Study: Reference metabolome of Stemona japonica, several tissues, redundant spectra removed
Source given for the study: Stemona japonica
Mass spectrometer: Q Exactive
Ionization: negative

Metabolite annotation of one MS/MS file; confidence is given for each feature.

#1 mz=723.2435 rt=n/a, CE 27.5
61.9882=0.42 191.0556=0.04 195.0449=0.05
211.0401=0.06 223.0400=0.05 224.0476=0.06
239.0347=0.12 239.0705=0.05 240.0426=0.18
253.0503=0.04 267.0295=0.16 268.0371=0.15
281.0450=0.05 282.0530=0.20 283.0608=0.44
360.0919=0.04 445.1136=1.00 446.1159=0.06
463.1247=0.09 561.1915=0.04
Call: No confident match or formula.

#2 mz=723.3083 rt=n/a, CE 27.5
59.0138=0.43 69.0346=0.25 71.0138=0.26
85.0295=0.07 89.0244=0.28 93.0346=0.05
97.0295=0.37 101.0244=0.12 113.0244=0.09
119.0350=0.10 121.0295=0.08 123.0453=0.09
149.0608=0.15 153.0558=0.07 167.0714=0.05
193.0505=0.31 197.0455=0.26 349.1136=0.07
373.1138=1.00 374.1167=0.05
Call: Fragment formulas: 373.1138 C16H21O10-, 97.0295 C5H5O2-, 59.0138 C2H3O2-. Formula only (level 4): ion C32H51O18-; adduct uncertain.

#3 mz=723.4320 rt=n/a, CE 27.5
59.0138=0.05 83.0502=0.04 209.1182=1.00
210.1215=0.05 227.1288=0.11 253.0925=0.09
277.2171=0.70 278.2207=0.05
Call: Unassigned.

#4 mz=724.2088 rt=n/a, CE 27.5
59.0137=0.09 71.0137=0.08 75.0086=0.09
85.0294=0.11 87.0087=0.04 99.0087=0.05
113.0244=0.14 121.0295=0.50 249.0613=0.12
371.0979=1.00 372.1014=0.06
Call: Main product ions: 371.0979 C16H19O10-, 121.0295 C7H5O2-, 113.0244 C5H5O3-. Ion formula C32H38NO18-; adduct and structure open.

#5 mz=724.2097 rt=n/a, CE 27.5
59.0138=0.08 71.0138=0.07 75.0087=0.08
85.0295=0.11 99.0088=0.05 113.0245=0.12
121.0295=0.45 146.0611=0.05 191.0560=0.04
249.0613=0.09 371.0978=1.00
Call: Assigned ions: 371.0978 C16H19O10-, 121.0295 C7H5O2-. Ion formula C32H38NO18-; adduct and structure open.

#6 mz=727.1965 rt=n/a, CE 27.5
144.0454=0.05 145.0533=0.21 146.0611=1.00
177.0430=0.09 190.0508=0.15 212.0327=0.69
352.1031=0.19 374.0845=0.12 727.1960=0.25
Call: Not annotated.

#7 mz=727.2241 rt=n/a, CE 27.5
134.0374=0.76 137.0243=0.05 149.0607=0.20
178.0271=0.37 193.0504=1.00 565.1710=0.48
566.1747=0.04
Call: Main product ions: 565.1710 C30H29O11-, 193.0504 C10H9O4-, 149.0607 C9H9O2-, 137.0243 C7H5O3-. Likely formula C36H40O16 ([M-H]-, ion C36H39O16-).

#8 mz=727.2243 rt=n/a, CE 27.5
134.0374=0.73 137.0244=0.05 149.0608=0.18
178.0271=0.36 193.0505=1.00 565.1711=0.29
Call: Fragments: 565.1711 C30H29O11-, 193.0505 C10H9O4-, 149.0608 C9H9O2-. Likely formula C36H40O16 ([M-H]-, ion C36H39O16-).
